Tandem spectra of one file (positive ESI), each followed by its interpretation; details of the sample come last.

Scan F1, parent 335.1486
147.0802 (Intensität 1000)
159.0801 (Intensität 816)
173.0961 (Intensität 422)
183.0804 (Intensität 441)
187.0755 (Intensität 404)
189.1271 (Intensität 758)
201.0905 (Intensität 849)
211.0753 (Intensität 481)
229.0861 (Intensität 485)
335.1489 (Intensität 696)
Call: Ion formula C18H23O6+; adduct and structure open. Confidence 0.93. It comes off at 237 s.
Fragment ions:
335.1489: C18H23O6+ (precursor)
229.0861: C14H13O3+ loss of C4H10O3
201.0905: C13H13O2+ loss of C5H10O4
189.1271: C13H17O+ loss of C5H6O5
187.0755: C12H11O2+ loss of C6H12O4
183.0804: C13H11O+ loss of C5H12O5
173.0961: C12H13O+ loss of C6H10O5
159.0801: C11H11O+ loss of C7H12O5
147.0802: C10H11O+ loss of C8H12O5

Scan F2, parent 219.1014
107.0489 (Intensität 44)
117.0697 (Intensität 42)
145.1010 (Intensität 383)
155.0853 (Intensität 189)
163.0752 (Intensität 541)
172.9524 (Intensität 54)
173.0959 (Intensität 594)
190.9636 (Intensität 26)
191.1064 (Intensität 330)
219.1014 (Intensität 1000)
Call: Ion formula C13H15O3+; adduct and structure open. Likely class: Phenylpropanoic acids. Confidence 1.00. It comes off at 231 s.
Possible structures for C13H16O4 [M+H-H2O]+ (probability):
30% Ibuprofen carboxy acid, CC(Cc1ccc(C(C)C(=O)O)cc1)C(=O)O
70% not listed
Fragment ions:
219.1014: C13H15O3+ (precursor)
191.1064: C12H15O2+ loss of CO
173.0959: C12H13O+ loss of CH2O2
163.0752: C10H11O2+ loss of C3H4O
155.0853: C12H11+ loss of CH2O2 + H2O
145.1010: C11H13+ loss of C2H2O3
117.0697: C9H9+ loss of C4H6O3
107.0489: C7H7O+ loss of C6H8O2

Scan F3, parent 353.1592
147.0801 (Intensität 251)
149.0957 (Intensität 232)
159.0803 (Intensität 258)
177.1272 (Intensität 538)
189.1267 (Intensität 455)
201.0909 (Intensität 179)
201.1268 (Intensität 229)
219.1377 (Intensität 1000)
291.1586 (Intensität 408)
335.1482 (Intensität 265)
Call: Tentative composition C18H25O7+. Confidence 0.53. It comes off at 237 s.
Fragment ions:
335.1482: C18H23O6+ loss of H2O
291.1586: C17H23O4+ loss of CH2O3
219.1377: C14H19O2+ loss of C4H6O5
201.1268: C14H17O+ loss of C4H8O6
201.0909: C13H13O2+ loss of C5H12O5
189.1267: C13H17O+ loss of C5H8O6
177.1272: C12H17O+ loss of C6H8O6
159.0803: C11H11O+ loss of C7H14O6
149.0957: C10H13O+
147.0801: C10H11O+

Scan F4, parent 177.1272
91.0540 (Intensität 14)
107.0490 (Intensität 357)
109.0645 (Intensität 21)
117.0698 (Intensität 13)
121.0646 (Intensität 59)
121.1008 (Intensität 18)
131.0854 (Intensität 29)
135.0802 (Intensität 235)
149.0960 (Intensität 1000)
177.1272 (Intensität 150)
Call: Ion formula C12H17O+; adduct and structure open. Confidence 1.00. It comes off at 236 s.
Fragment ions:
177.1272: C12H17O+ (precursor)
149.0960: C10H13O+ loss of C2H4
135.0802: C9H11O+ loss of C3H6
121.0646: C8H9O+ loss of C4H8
107.0490: C7H7O+ loss of C5H10

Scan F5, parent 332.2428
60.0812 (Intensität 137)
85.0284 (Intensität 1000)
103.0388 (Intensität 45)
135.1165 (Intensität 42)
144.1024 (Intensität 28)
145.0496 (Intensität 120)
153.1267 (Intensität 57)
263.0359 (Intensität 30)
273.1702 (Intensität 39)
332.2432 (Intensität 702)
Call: acylcarnitine; CAR 10:0;O; C17H33NO5; [M+H]+. It comes off at 234 s.
Fragment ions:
332.2432: C17H34NO5+ (precursor)
153.1267: C10H17O+ loss of C7H17NO4
145.0496: C6H9O4+ loss of C11H25NO
135.1165: C10H15+ loss of C7H19NO5
103.0388: C4H7O3+
85.0284: C4H5O2+
60.0812: C3H10N+

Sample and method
Species: Homo sapiens
Mass spectrometer: Q Exactive
Preparation in this study: Positive mode LC-MS/MS on Q Exactive with C8, C18 or polar C18 columns.
Sample metadata: method: positive mode, C18 column, Q Exactive
Data set: HIV-Associated Neurocognitive Disorder Column Test
